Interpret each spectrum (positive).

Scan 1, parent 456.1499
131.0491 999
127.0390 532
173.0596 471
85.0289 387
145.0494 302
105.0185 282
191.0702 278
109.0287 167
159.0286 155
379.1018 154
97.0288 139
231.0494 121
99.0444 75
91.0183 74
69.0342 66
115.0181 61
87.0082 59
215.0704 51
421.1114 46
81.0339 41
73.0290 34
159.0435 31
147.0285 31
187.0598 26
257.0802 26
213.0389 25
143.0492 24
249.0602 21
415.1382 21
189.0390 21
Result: C20H26NO11+; most likely C20H22O11 as [M+NH4]+. No structure assigned. Retention time: 340 s.
Annotated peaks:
  m/z 69.0342 C4H5O+
  m/z 81.0339 C5H5O+
  m/z 85.0289 C4H5O2+
  m/z 87.0082 C3H3O3+
  m/z 97.0288 C5H5O2+
  m/z 99.0444 C5H7O2+
  m/z 105.0185 C3H5O4+
  m/z 109.0287 C6H5O2+
  m/z 127.0390 C6H7O3+
  m/z 131.0491 C9H7O+
  m/z 145.0494 C6H9O4+
  m/z 159.0286 C6H7O5+
  m/z 173.0596 C11H9O2+
  m/z 191.0702 C11H11O3+
  m/z 215.0704 C13H11O3+
  m/z 231.0494 C9H11O7+
  m/z 379.1018 C18H19O9+ (loss of C2H7NO2)
  m/z 421.1114 C20H21O10+ (loss of H2O + NH3)

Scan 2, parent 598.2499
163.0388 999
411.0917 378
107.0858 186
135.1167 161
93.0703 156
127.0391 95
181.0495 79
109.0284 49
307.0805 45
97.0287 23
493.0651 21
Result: C28H40NO13+; most likely C28H36O13 as [M+NH4]+. No structure assigned. Retention time: 336 s.
Annotated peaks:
  m/z 93.0703 C7H9+
  m/z 107.0858 C8H11+
  m/z 109.0284 C6H5O2+
  m/z 127.0391 C6H7O3+
  m/z 135.1167 C10H15+
  m/z 163.0388 C9H7O3+
  m/z 181.0495 C9H9O4+
  m/z 307.0805 C15H15O7+
  m/z 411.0917 C18H19O11+

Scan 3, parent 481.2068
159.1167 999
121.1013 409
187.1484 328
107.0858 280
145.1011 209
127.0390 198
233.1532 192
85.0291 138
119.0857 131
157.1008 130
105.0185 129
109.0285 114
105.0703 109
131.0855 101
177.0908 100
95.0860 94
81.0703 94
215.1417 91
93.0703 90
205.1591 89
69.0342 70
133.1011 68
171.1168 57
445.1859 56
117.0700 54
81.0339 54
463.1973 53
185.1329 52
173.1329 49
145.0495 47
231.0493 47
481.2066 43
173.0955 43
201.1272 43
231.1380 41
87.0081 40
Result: The ion is C24H33O10+. Retention time: 339 s.
Annotated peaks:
  m/z 69.0342 C4H5O+
  m/z 81.0339 C5H5O+
  m/z 81.0703 C6H9+
  m/z 85.0291 C4H5O2+
  m/z 93.0703 C7H9+
  m/z 95.0860 C7H11+
  m/z 105.0185 C3H5O4+
  m/z 105.0703 C8H9+
  m/z 107.0858 C8H11+
  m/z 109.0285 C6H5O2+
  m/z 117.0700 C9H9+
  m/z 119.0857 C9H11+
  m/z 121.1013 C9H13+
  m/z 127.0390 C6H7O3+
  m/z 131.0855 C10H11+
  m/z 133.1011 C10H13+
  m/z 145.0495 C6H9O4+
  m/z 145.1011 C11H13+
  m/z 157.1008 C12H13+
  m/z 159.1167 C12H15+
  m/z 171.1168 C13H15+
  m/z 173.0955 C12H13O+
  m/z 173.1329 C13H17+
  m/z 177.0908 C11H13O2+
  m/z 185.1329 C14H17+
  m/z 187.1484 C14H19+
  m/z 201.1272 C14H17O+
  m/z 205.1591 C14H21O+
  m/z 231.0493 C9H11O7+
  m/z 231.1380 C15H19O2+
  m/z 233.1532 C15H21O2+
  m/z 445.1859 C24H29O8+ (loss of 2 H2O)
  m/z 463.1973 C24H31O9+ (loss of H2O)
  m/z 481.2066 C24H33O10+ precursor

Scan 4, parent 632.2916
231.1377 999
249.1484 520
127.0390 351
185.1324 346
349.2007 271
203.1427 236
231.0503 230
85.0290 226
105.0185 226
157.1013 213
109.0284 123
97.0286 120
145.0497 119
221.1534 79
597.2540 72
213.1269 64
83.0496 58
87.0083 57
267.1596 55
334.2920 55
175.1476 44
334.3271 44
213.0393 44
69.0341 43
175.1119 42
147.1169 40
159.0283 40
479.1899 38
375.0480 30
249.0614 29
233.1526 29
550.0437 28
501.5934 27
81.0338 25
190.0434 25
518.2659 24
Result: C29H46NO14+; most likely C29H42O14 as [M+NH4]+. No structure assigned. Likely class: Prenol lipids. Retention time: 337 s.
Annotated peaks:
  m/z 69.0341 C4H5O+
  m/z 83.0496 C5H7O+
  m/z 85.0290 C4H5O2+
  m/z 87.0083 C3H3O3+
  m/z 97.0286 C5H5O2+
  m/z 105.0185 C3H5O4+
  m/z 109.0284 C6H5O2+
  m/z 127.0390 C6H7O3+
  m/z 145.0497 C6H9O4+
  m/z 157.1013 C12H13+
  m/z 175.1119 C12H15O+
  m/z 175.1476 C13H19+
  m/z 185.1324 C14H17+
  m/z 203.1427 C14H19O+
  m/z 213.0393 C9H9O6+
  m/z 213.1269 C15H17O+
  m/z 221.1534 C14H21O2+
  m/z 231.0503 C9H11O7+
  m/z 231.1377 C15H19O2+
  m/z 249.1484 C15H21O3+
  m/z 267.1596 C15H23O4+
  m/z 349.2007 C20H29O5+
  m/z 597.2540 C29H41O13+ (loss of H2O + NH3)

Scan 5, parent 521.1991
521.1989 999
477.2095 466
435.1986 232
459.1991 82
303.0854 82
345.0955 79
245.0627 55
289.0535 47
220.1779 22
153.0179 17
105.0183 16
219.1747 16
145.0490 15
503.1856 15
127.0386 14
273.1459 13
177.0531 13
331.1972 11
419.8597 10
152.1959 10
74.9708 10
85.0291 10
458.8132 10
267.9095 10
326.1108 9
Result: C24H34NaO11+; most likely C24H34O11 as [M+Na]+. No structure assigned. Retention time: 340 s.
Annotated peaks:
  m/z 245.0627 C8H14NaO7+
  m/z 289.0535 C9H14NaO9+
  m/z 345.0955 C16H18NaO7+
  m/z 435.1986 C21H32NaO8+ (loss of C3H2O3)
  m/z 459.1991 C23H32NaO8+ (loss of CH2O3)
  m/z 477.2095 C23H34NaO9+ (loss of CO2)
  m/z 521.1989 C24H34NaO11+ precursor

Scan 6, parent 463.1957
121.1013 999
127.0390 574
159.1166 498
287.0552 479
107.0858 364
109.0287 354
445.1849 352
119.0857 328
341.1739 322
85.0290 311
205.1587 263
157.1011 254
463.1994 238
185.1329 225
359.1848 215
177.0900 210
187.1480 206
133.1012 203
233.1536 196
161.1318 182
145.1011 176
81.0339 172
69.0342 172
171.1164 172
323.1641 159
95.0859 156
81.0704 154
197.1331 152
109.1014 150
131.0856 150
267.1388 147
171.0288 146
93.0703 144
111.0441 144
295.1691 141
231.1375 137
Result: Best ion formula, uncertain: C24H31O9+. Retention time: 339 s.
Annotated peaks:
  m/z 69.0342 C4H5O+
  m/z 81.0339 C5H5O+
  m/z 81.0704 C6H9+
  m/z 85.0290 C4H5O2+
  m/z 93.0703 C7H9+
  m/z 95.0859 C7H11+
  m/z 107.0858 C8H11+
  m/z 109.0287 C6H5O2+
  m/z 109.1014 C8H13+
  m/z 111.0441 C6H7O2+
  m/z 119.0857 C9H11+
  m/z 121.1013 C9H13+
  m/z 127.0390 C6H7O3+
  m/z 131.0856 C10H11+
  m/z 133.1012 C10H13+
  m/z 145.1011 C11H13+
  m/z 157.1011 C12H13+
  m/z 159.1166 C12H15+
  m/z 161.1318 C12H17+
  m/z 171.0288 C7H7O5+
  m/z 171.1164 C13H15+
  m/z 185.1329 C14H17+
  m/z 187.1480 C14H19+
  m/z 197.1331 C15H17+
  m/z 205.1587 C14H21O+
  m/z 231.1375 C15H19O2+
  m/z 233.1536 C15H21O2+
  m/z 267.1388 C18H19O2+
  m/z 287.0552 C15H11O6+
  m/z 295.1691 C20H23O2+
  m/z 323.1641 C21H23O3+
  m/z 341.1739 C21H25O4+
  m/z 359.1848 C21H27O5+
  m/z 445.1849 C24H29O8+ (loss of H2O)
  m/z 463.1994 C24H31O9+ precursor

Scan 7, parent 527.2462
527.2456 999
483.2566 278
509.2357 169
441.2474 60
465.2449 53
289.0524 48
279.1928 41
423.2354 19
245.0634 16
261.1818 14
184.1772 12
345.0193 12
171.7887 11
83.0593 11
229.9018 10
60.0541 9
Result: C24H40NaO11+; most likely C24H40O11 as [M+Na]+. No structure assigned. Retention time: 336 s.
Annotated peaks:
  m/z 245.0634 C8H14NaO7+
  m/z 261.1818 C15H26NaO2+
  m/z 279.1928 C15H28NaO3+
  m/z 289.0524 C9H14NaO9+
  m/z 423.2354 C21H36NaO7+
  m/z 441.2474 C21H38NaO8+ (loss of C3H2O3)
  m/z 465.2449 C23H38NaO8+ (loss of CH2O3)
  m/z 483.2566 C23H40NaO9+ (loss of CO2)
  m/z 509.2357 C24H38NaO10+ (loss of H2O)
  m/z 527.2456 C24H40NaO11+ precursor

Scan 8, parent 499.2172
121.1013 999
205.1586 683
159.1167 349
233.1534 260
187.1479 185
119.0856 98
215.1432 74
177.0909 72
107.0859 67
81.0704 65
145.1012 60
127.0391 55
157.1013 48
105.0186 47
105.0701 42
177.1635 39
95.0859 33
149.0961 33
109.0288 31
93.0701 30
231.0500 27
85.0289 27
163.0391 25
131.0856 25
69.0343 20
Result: The ion is C24H35O11+. Likely class: Prenol lipids. Retention time: 339 s.
Annotated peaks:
  m/z 81.0704 C6H9+
  m/z 105.0186 C3H5O4+
  m/z 105.0701 C8H9+
  m/z 107.0859 C8H11+
  m/z 119.0856 C9H11+
  m/z 121.1013 C9H13+
  m/z 127.0391 C6H7O3+
  m/z 145.1012 C11H13+
  m/z 157.1013 C12H13+
  m/z 159.1167 C12H15+
  m/z 177.0909 C11H13O2+
  m/z 187.1479 C14H19+
  m/z 205.1586 C14H21O+
  m/z 215.1432 C15H19O+
  m/z 233.1534 C15H21O2+

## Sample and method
Species: Tanacetum parthenium
Instrument: Orbitrap Fusion
Material: flower
Setting: botanical garden, adult live plants
Project: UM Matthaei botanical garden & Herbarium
